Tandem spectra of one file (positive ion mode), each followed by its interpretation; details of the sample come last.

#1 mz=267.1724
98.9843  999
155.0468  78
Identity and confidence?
C12H27O4P, seen as [M+H]+; assigned to Tributyl phosphate, CCCCOP(=O)(OCCCC)OCCCC. Class: Organic phosphoric acids and derivatives.
Annotated peaks: 98.9843 = H4O4P+ loss of C12H24 | 155.0468 = C4H12O4P+ loss of C8H16
Structure candidates for C12H27O4P [M+H]+, most likely first: Tributyl phosphate, CCCCOP(=O)(OCCCC)OCCCC (0.91) | other (0.09)

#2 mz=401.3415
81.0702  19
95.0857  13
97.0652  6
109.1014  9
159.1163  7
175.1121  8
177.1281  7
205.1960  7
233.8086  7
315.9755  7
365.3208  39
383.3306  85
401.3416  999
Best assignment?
The ion is C27H45O2+. Class: Steroids and steroid derivatives.
Annotated peaks: 81.0702 = C6H9+ | 95.0857 = C7H11+ | 97.0652 = C6H9O+ | 109.1014 = C8H13+ | 159.1163 = C12H15+ | 175.1121 = C12H15O+ | 177.1281 = C12H17O+ | 205.1960 = C15H25+ loss of C12H20O2 | 365.3208 = C27H41+ loss of 2 H2O | 383.3306 = C27H43O+ loss of H2O | 401.3416 = precursor

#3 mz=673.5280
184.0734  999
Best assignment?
Fragments are those of a sphingomyelin. Mass fits SM 32:2;O2, C37H73N2O6P, as [M+H]+.
Annotated peaks: 184.0734 = C5H15NO4P+

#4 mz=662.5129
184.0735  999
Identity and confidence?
Ion C36H73NO7P+, likely [M+H]+ of C36H72NO7P; structure open. Class: Glycerophospholipids.
Annotated peaks: 184.0735 = C5H15NO4P+

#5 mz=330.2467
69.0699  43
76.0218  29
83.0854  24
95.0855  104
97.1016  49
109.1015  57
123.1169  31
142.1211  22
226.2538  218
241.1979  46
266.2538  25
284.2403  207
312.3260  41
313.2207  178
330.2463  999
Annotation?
Ion C18H36NO2S+, likely [M+H]+ of C18H35NO2S; structure open. Class: Carboxylic acids and derivatives.
Annotated peaks: 69.0699 = C5H9+ | 76.0218 = C2H6NS+ | 83.0854 = C6H11+ | 95.0855 = C7H11+ | 97.1016 = C7H13+ | 109.1015 = C8H13+ | 123.1169 = C9H15+ | 226.2538 = C15H32N+ loss of C3H4O2S | 241.1979 = C15H29S+ loss of C3H7NO2 | 284.2403 = C17H34NS+ loss of CH2O2 | 313.2207 = C18H33O2S+ loss of NH3 | 330.2463 = precursor
Structure candidates for C18H35NO2S [M+H]+, most likely first: CCCCCCCCCCCCCCC1NC(C(=O)O)CS1 (in silico) (0.22) | other (0.78)

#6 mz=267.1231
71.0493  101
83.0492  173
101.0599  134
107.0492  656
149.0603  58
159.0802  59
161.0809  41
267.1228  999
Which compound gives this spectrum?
The ion is C14H19O5+.
Annotated peaks: 71.0493 = C4H7O+ loss of C10H12O4 | 83.0492 = C5H7O+ loss of C9H12O4 | 101.0599 = C5H9O2+ loss of C9H10O3 | 107.0492 = C7H7O+ loss of C7H12O4 | 149.0603 = C9H9O2+ loss of C5H10O3 | 159.0802 = C11H11O+ loss of C3H8O4 | 161.0809 = C7H13O4+ loss of C7H6O | 267.1228 = precursor

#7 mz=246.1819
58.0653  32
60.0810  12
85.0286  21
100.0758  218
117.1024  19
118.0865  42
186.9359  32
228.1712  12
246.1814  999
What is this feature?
The ion is C11H24N3O3+. Class: Carboxylic acids and derivatives.
Annotated peaks: 58.0653 = C3H8N+ loss of C8H16N2O3 | 60.0810 = C3H10N+ loss of C8H14N2O3 | 85.0286 = C4H5O2+ loss of C7H19N3O | 100.0758 = C5H10NO+ loss of C6H14N2O2 | 117.1024 = C5H13N2O+ loss of C6H11NO2 | 118.0865 = C5H12NO2+ loss of C6H12N2O | 228.1712 = C11H22N3O2+ loss of H2O | 246.1814 = precursor
Structure candidates for C11H24N3O3 [M]+, most likely first: C[N+](C)(C)CC(=O)NCCCCC(N)C(=O)O (0.22) | C[N+](C)(C)CC(=O)NC(CCCCN)C(=O)O (in silico) (0.12) | other (0.66)

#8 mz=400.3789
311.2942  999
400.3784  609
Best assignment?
The ion is C24H50NO3+.
Annotated peaks: 311.2942 = C20H39O2+ loss of C4H11NO | 400.3784 = precursor

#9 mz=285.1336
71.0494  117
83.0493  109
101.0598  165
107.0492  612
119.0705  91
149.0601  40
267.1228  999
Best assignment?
The ion is C14H21O6+. Class: Fatty Acyls.
Annotated peaks: 71.0494 = C4H7O+ | 83.0493 = C5H7O+ | 101.0598 = C5H9O2+ loss of C9H12O4 | 107.0492 = C7H7O+ loss of C7H14O5 | 119.0705 = C5H11O3+ loss of C9H10O3 | 149.0601 = C9H9O2+ loss of C5H12O4 | 267.1228 = C14H19O5+ loss of H2O

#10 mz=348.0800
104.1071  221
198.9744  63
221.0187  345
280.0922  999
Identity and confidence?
Formula only (level 4): ion C16H15FN3O3S+; adduct uncertain.
Annotated peaks: 221.0187 = C10H6FN2OS+ loss of C6H9NO2

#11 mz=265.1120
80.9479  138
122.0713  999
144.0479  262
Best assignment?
The ion is C12H17N4OS+. Class: Diazines.
Annotated peaks: 122.0713 = C6H8N3+ loss of C6H9NOS | 144.0479 = C6H10NOS+ loss of C6H7N3

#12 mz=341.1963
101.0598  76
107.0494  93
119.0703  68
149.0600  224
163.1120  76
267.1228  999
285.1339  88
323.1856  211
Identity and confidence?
The ion is C18H29O6+. Class: Benzene and substituted derivatives.
Annotated peaks: 101.0598 = C5H9O2+ | 107.0494 = C7H7O+ | 119.0703 = C5H11O3+ | 149.0600 = C9H9O2+ loss of C9H20O4 | 163.1120 = C11H15O+ loss of C7H14O5 | 267.1228 = C14H19O5+ loss of C4H10O | 285.1339 = C14H21O6+ loss of C4H8 | 323.1856 = C18H27O5+ loss of H2O

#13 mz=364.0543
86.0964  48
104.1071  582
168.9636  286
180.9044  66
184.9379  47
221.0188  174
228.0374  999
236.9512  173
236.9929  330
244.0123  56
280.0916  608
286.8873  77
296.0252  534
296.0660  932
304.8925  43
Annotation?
No annotation.

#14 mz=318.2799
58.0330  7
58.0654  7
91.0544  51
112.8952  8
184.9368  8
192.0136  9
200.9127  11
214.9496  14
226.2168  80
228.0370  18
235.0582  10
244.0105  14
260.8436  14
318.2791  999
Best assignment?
Ion C21H36NO+, likely [M]+ of C21H36NO; structure open. Class: Benzene and substituted derivatives.
Annotated peaks: 58.0654 = C3H8N+ | 91.0544 = C7H7+ | 226.2168 = C14H28NO+ loss of C7H8 | 318.2791 = precursor
Structure candidates for C21H36NO [M]+, most likely first: CC(=O)CCCCCCCCCC[N+](C)(C)Cc1ccccc1 (in silico) (0.20) | other (0.80)

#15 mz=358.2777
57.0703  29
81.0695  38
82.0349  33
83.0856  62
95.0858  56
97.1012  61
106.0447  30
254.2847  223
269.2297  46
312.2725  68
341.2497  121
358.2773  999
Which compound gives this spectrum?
Ion C20H40NO2S+, likely [M+H]+ of C20H39NO2S; structure open. Class: Carboxylic acids and derivatives.
Annotated peaks: 57.0703 = C4H9+ | 81.0695 = C6H9+ | 83.0856 = C6H11+ | 95.0858 = C7H11+ | 97.1012 = C7H13+ | 254.2847 = C17H36N+ loss of C3H4O2S | 269.2297 = C17H33S+ loss of C3H7NO2 | 312.2725 = C19H38NS+ loss of CH2O2 | 341.2497 = C20H37O2S+ loss of NH3 | 358.2773 = precursor
Structure candidates for C20H39NO2S [M+H]+, most likely first: CCCCCCCCCCCCCCCCC1NC(C(=O)O)CS1 (in silico) (0.14) | CCCCCCCCC=CCCCCCCCNC(CS)C(=O)O (in silico) (0.03) | other (0.83)

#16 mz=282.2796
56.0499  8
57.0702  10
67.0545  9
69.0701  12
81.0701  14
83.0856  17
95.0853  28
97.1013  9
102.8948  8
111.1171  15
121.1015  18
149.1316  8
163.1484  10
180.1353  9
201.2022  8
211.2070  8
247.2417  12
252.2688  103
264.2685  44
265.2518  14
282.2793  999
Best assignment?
The ion is C18H36NO+.
Annotated peaks: 56.0499 = C3H6N+ | 57.0702 = C4H9+ | 67.0545 = C5H7+ | 69.0701 = C5H9+ | 81.0701 = C6H9+ | 83.0856 = C6H11+ loss of C12H25NO | 95.0853 = C7H11+ loss of C11H25NO | 97.1013 = C7H13+ loss of C11H23NO | 111.1171 = C8H15+ loss of C10H21NO | 121.1015 = C9H13+ loss of C9H23NO | 149.1316 = C11H17+ loss of C7H19NO | 247.2417 = C18H31+ loss of H2O + NH3 | 252.2688 = C17H34N+ loss of CH2O | 264.2685 = C18H34N+ loss of H2O | 265.2518 = C18H33O+ loss of NH3 | 282.2793 = precursor

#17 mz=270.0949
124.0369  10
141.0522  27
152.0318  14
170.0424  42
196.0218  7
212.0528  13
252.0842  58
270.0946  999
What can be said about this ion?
Ion C10H17NNaO6+, likely [M+Na]+ of C10H17NO6; structure open. Class: Carboxylic acids and derivatives.
Annotated peaks: 124.0369 = C4H7NNaO2+ loss of C6H10O4 | 141.0522 = C5H10NaO3+ loss of C5H7NO3 | 152.0318 = C5H7NNaO3+ loss of C5H10O3 | 170.0424 = C5H9NNaO4+ loss of C5H8O2 | 196.0218 = C6H7NNaO5+ loss of C4H10O | 212.0528 = C7H11NNaO5+ loss of C3H6O | 252.0842 = C10H15NNaO5+ loss of H2O | 270.0946 = precursor
Structure candidates for C10H17NO6 [M+Na]+, most likely first: 2-[(3-hydroxy-3-methylbutanoyl)amino]pentanedioic acid, CC(C)(O)CC(=O)NC(CCC(=O)O)C(=O)O (0.45) | 3-hydroxypentanoyl glutamic acid, CCC(O)CC(=O)NC(CCC(=O)O)C(=O)O (in silico) (0.05) | other (0.50)

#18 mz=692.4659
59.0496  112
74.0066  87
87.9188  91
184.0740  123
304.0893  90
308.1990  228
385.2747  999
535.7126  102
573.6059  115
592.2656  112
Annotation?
The ion is C39H67NO7P+. Class: Glycerophospholipids.
Annotated peaks: 59.0496 = C3H7O+ | 184.0740 = C5H15NO4P+ | 308.1990 = C14H31NO4P+ | 385.2747 = C25H37O3+

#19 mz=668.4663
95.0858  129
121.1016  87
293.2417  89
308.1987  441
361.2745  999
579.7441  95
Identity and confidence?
The ion is C37H67NO7P+. Class: Glycerophospholipids.
Annotated peaks: 95.0858 = C7H11+ | 121.1016 = C9H13+ | 308.1987 = C14H31NO4P+ | 361.2745 = C23H37O3+

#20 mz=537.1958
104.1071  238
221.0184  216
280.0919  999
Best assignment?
The ion is C16H40N2NaO12P2+. Class: Glycerophospholipids.
Annotated peaks: 104.1071 = C5H14NO+ | 280.0919 = C8H20NNaO6P+

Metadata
Source: Homo sapiens
MS platform: Thermo Q Exactive Orbitrap
Extract: butanol-methanol (1:1)
Method: positive polarity, reversed-phase C18
Strain: LNCaP AI
Material: LNCaP AI cells
Sample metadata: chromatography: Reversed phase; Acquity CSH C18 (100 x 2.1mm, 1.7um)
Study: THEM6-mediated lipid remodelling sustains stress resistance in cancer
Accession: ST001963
